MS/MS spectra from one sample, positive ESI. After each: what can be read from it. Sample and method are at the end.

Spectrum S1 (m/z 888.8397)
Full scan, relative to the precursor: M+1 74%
#1 249.304:6.8
#2 254.152:7.3
#3 277.217:15.5 (C18H29O2+)
#4 338.672:6.9
#5 387.789:7.4
#6 575.504:22.0 (C37H67O4+)
#7 577.523:10.2
#8 589.481:13.5
#9 589.525:10.0
#10 591.535:6.8 (C38H71O4+)
#11 601.525:9.5
#12 603.536:100.0 (C39H71O4+)
#13 615.498:22.4
#14 783.934:7.5
Annotation: Ion C57H110NO5+, likely [M+NH4]+ of C57H106O5; structure open. tR 844 s. CE 35.

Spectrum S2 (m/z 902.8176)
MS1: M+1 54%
#1 93.070:3.0
#2 95.085:7.0 (C7H11+)
#3 97.101:2.8
#4 109.101:6.2 (C8H13+)
#5 121.101:5.7 (C9H13+)
#6 123.117:2.6
#7 133.086:2.6
#8 149.132:3.6
#9 265.253:6.8 (C18H33O+)
#10 601.521:13.3 (C39H69O4+)
#11 602.524:7.0
#12 603.536:100.0 (C39H71O4+)
#13 604.532:4.3 (C38H70NO4+)
#14 605.547:11.8
Annotation: Level 3: TG 54:3 | C57H104O6 | [M+NH4]+. tR 848 s. CE 35.

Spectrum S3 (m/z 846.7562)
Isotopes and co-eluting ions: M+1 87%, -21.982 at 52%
#1 191.943:21.2
#2 200.109:24.6
#3 296.220:24.0
#4 537.289:22.7
#5 547.473:100.0 (C35H63O4+)
#6 549.489:97.7 (C35H65O4+)
#7 573.488:36.4 (C37H65O4+)
#8 575.503:89.0 (C37H67O4+)
#9 583.269:22.7
#10 601.523:28.5
#11 697.683:22.5 (C48H89O2+)
#12 734.193:21.8
#13 776.204:28.4
#14 818.404:23.3
Annotation: triacylglycerol; TG 50:3; C53H96O6; [M+NH4]+. Sum composition; the individual chains are not resolved. tR 844 s. CE 35.

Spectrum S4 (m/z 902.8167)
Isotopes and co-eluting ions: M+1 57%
#1 93.070:2.0
#2 95.085:6.3 (C7H11+)
#3 97.101:2.1
#4 109.101:2.5
#5 121.101:3.9
#6 133.086:3.2
#7 135.117:2.9
#8 247.243:2.9
#9 265.253:3.9
#10 580.286:1.9
#11 601.520:11.7 (C39H69O4+)
#12 602.524:6.2
#13 603.535:100.0 (C39H71O4+)
#14 605.549:10.7 (C39H73O4+)
Annotation: triacylglycerol; TG 54:3; C57H104O6; [M+NH4]+. tR 842 s. CE 35.

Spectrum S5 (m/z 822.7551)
#1 89.060:49.4
#2 95.086:10.7 (C7H11+)
#3 111.117:9.4 (C8H15+)
#4 118.899:11.8
#5 133.086:38.9
#6 144.822:12.1
#7 145.061:12.9
#8 177.113:19.9
#9 523.472:60.9 (C33H63O4+)
#10 549.489:100.0 (C35H65O4+)
#11 551.503:30.8 (C35H67O4+)
#12 577.520:41.4 (C37H69O4+)
#13 751.372:18.4
Annotation: Ion C51H100NO6+, likely [M+NH4]+ of C51H96O6; structure open. tR 849 s. CE 35.

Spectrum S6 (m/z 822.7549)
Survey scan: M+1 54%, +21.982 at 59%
#1 89.060:24.3
#2 95.086:14.8 (C7H11+)
#3 111.085:6.3
#4 131.002:5.9
#5 133.086:20.4
#6 167.870:7.4
#7 173.902:7.5
#8 177.113:11.8
#9 182.864:7.2
#10 506.722:9.3
#11 523.473:67.2 (C33H63O4+)
#12 549.489:100.0 (C35H65O4+)
#13 551.503:22.2 (C35H67O4+)
#14 577.519:61.9 (C37H69O4+)
Annotation: [M+NH4]+ of TG 48:1, C51H96O6 (rule-based lipid annotation). tR 845 s. CE 35.

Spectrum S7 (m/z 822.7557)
#1 89.060:26.8
#2 95.086:9.2 (C7H11+)
#3 109.101:8.9 (C8H13+)
#4 133.086:25.0
#5 135.061:5.9
#6 177.113:12.5
#7 236.759:7.9
#8 254.943:8.0
#9 374.969:9.2
#10 467.945:9.1
#11 523.473:83.8 (C33H63O4+)
#12 549.488:100.0 (C35H65O4+)
#13 551.503:16.7 (C35H67O4+)
#14 577.519:50.0 (C37H69O4+)
Annotation: Ion C51H100NO6+, likely [M+NH4]+ of C51H96O6; structure open. tR 842 s. CE 35.

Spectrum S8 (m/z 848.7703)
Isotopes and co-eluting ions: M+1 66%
#1 95.086:4.0 (C7H11+)
#2 141.825:4.4
#3 186.059:5.6
#4 186.080:5.9
#5 245.875:5.9
#6 262.254:7.0 (C18H32N+)
#7 310.239:5.6 (C18H32NO3+)
#8 316.844:6.0
#9 363.035:5.7
#10 549.490:13.0 (C35H65O4+)
#11 551.503:39.5 (C35H67O4+)
#12 567.504:6.4
#13 577.519:100.0 (C37H69O4+)
#14 605.548:7.3
Annotation: Ion formula probably C53H102NO6+. tR 849 s. CE 35.

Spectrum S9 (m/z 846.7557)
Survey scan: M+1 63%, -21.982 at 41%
#1 95.086:21.1 (C7H11+)
#2 97.101:8.3 (C7H13+)
#3 121.101:9.3 (C9H13+)
#4 153.872:9.7
#5 211.786:9.2
#6 249.823:10.9
#7 269.076:10.1
#8 319.909:9.9
#9 547.474:63.6 (C35H63O4+)
#10 549.488:100.0 (C35H65O4+)
#11 573.489:50.8 (C37H65O4+)
#12 575.504:78.1 (C37H67O4+)
#13 601.521:29.8 (C39H69O4+)
#14 642.204:11.9
Annotation: Lipid: TG 50:3 (C53H96O6, [M+NH4]+). tR 848 s. CE 35.

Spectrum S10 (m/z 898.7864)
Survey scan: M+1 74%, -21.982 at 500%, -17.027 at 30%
#1 93.070:6.7 (C7H9+)
#2 95.086:19.5 (C7H11+)
#3 109.101:13.7 (C8H13+)
#4 263.238:8.2 (C18H31O+)
#5 322.098:6.8
#6 405.212:6.8
#7 435.361:7.8 (C31H47O+)
#8 551.345:6.9
#9 599.505:60.0 (C39H67O4+)
#10 601.520:100.0 (C39H69O4+)
#11 603.536:9.9 (C39H71O4+)
#12 616.248:6.9
#13 643.577:7.9
#14 711.772:7.5 (C51H99+)
Annotation: Ion C57H104NO6+, likely [M+NH4]+ of C57H100O6; structure open. tR 843 s. CE 35.

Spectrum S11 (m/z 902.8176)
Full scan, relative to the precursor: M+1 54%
#1 93.070:1.8
#2 95.086:5.6 (C7H11+)
#3 97.101:1.8
#4 109.101:3.7
#5 121.101:3.8
#6 135.117:3.3
#7 265.253:4.0
#8 339.291:2.1
#9 601.521:10.3 (C39H69O4+)
#10 602.524:7.0
#11 603.535:100.0 (C39H71O4+)
#12 604.539:3.8
#13 605.548:9.5 (C39H73O4+)
#14 885.789:1.7
Annotation: [M+NH4]+ of TG 54:3, C57H104O6 (rule-based lipid annotation). tR 845 s. CE 35.

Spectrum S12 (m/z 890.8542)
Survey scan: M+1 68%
#1 95.086:3.4
#2 97.101:1.9
#3 109.101:2.4
#4 194.902:1.4
#5 265.252:2.5
#6 276.226:1.5
#7 563.542:3.9
#8 577.522:2.7
#9 589.558:6.7 (C39H73O3+)
#10 591.573:100.0 (C39H75O3+)
#11 593.589:6.1 (C39H77O3+)
#12 603.536:19.0
#13 605.551:3.1
#14 617.589:4.6 (C41H77O3+)
Annotation: Ion C57H112NO5+, likely [M+NH4]+ of C57H108O5; structure open. Likely class: Glycerolipids. tR 849 s. CE 35.

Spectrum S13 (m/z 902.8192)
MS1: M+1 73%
#1 93.070:2.4
#2 95.085:4.9 (C7H11+)
#3 97.101:2.3
#4 109.101:4.1 (C8H13+)
#5 121.101:3.9
#6 177.112:2.9
#7 247.242:2.1
#8 265.253:4.5 (C18H33O+)
#9 339.290:2.5
#10 601.521:9.2 (C39H69O4+)
#11 602.524:6.3
#12 603.535:100.0 (C39H71O4+)
#13 604.538:5.7
#14 605.549:9.0 (C39H73O4+)
Annotation: Lipid: TG 54:3 (C57H104O6, [M+NH4]+). tR 851 s. CE 35.

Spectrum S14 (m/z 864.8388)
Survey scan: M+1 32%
#1 133.086:10.2
#2 385.746:11.5
#3 409.088:9.3
#4 533.491:10.1
#5 537.525:28.7 (C35H69O3+)
#6 563.541:27.5 (C37H71O3+)
#7 565.557:55.0 (C37H73O3+)
#8 577.520:20.5
#9 579.530:13.5
#10 591.573:100.0 (C39H75O3+)
#11 619.602:15.0 (C41H79O3+)
#12 723.734:9.8
#13 780.306:12.4
#14 797.569:9.0
Annotation: Ion formula probably C55H110NO5+. tR 844 s. CE 35.

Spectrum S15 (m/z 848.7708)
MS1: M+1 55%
#1 89.060:4.2
#2 93.070:4.2 (C7H9+)
#3 95.086:14.3 (C7H11+)
#4 97.101:4.7 (C7H13+)
#5 109.101:7.8 (C8H13+)
#6 121.101:7.0 (C9H13+)
#7 135.117:7.5 (C10H15+)
#8 186.058:9.0
#9 241.216:5.3 (C15H29O2+)
#10 549.489:100.0 (C35H65O4+)
#11 551.504:22.6 (C35H67O4+)
#12 575.504:94.4 (C37H67O4+)
#13 577.520:46.9 (C37H69O4+)
#14 603.537:22.3 (C39H71O4+)
Annotation: [M+NH4]+ of TG 50:2, C53H98O6 (rule-based lipid annotation). tR 842 s. CE 35.

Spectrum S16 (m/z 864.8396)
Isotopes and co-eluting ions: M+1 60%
#1 95.086:3.0
#2 97.101:3.3
#3 133.086:4.4
#4 410.167:2.2
#5 537.525:3.8
#6 563.541:20.9 (C37H71O3+)
#7 565.557:97.7 (C37H73O3+)
#8 577.520:23.4
#9 579.536:3.1
#10 591.573:100.0 (C39H75O3+)
#11 593.590:3.5
#12 605.552:7.1
#13 684.746:2.2
#14 750.712:2.5
Annotation: Ion formula probably C55H110NO5+. tR 850 s. CE 35.

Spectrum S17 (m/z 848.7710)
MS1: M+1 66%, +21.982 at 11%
#1 95.085:10.5 (C7H11+)
#2 109.101:7.7 (C8H13+)
#3 111.117:3.6
#4 123.117:5.7 (C9H15+)
#5 135.117:3.9
#6 186.058:4.0
#7 247.243:3.9
#8 265.254:5.9
#9 547.474:4.6 (C35H63O4+)
#10 549.489:91.0 (C35H65O4+)
#11 551.504:23.4 (C35H67O4+)
#12 575.505:100.0 (C37H67O4+)
#13 577.520:40.1 (C37H69O4+)
#14 603.535:15.8 (C39H71O4+)
Annotation: [M+NH4]+ of TG 50:2, C53H98O6 (rule-based lipid annotation). tR 846 s. CE 35.

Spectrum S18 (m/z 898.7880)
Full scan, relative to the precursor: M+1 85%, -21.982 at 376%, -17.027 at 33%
#1 95.086:8.2 (C7H11+)
#2 109.101:8.0 (C8H13+)
#3 161.156:5.8
#4 242.240:7.2
#5 249.113:8.5 (C14H17O4+)
#6 320.179:7.7
#7 590.848:8.8
#8 599.504:84.8 (C39H67O4+)
#9 601.520:100.0 (C39H69O4+)
#10 603.180:8.7
#11 663.641:8.4
#12 677.463:8.9
#13 737.395:7.8
#14 862.197:10.1
Annotation: Ion C57H104NO6+, likely [M+NH4]+ of C57H100O6; structure open. Likely class: Glycerolipids. tR 847 s. CE 35.

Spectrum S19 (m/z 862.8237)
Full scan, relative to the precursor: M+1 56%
#1 95.086:9.9 (C7H11+)
#2 97.101:10.2 (C7H13+)
#3 109.101:6.9 (C8H13+)
#4 121.101:7.1 (C9H13+)
#5 133.086:6.5
#6 213.107:6.6
#7 222.813:7.4
#8 563.504:23.6 (C36H67O4+)
#9 575.506:10.3
#10 577.520:100.0 (C37H69O4+)
#11 603.534:12.6
#12 605.552:54.4 (C39H73O4+)
#13 640.800:7.4
#14 767.800:8.3 (C54H103O+ loss of CH5NO4)
Annotation: Ion C55H108NO5+, likely [M+NH4]+ of C55H104O5; structure open. Likely class: Glycerolipids. tR 843 s. CE 35.

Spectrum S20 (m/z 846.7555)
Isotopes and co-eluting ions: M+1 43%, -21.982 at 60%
#1 170.814:11.8
#2 171.131:11.8
#3 304.784:14.8
#4 339.171:13.5
#5 407.951:15.4
#6 430.216:15.1
#7 547.474:79.8 (C35H63O4+)
#8 549.488:82.5 (C35H65O4+)
#9 552.389:15.5
#10 573.488:55.8 (C37H65O4+)
#11 575.504:100.0 (C37H67O4+)
#12 600.607:16.3 (C41H78NO+)
#13 601.520:39.7 (C39H69O4+)
#14 778.569:16.4
Annotation: triacylglycerol; TG 50:3; C53H96O6; [M+NH4]+. tR 851 s. CE 35.

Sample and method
Sample origin: Homo sapiens
Mass spectrometer: Obitrap ID-X Tribrid
Sample: method: reversed-phase C18, positive ESI, lipidomics; material: tibial bone; time: 2-10 days (fresh, pre-placement); clinical group: deceased body donor; decomposition stage: Fresh
Dataset: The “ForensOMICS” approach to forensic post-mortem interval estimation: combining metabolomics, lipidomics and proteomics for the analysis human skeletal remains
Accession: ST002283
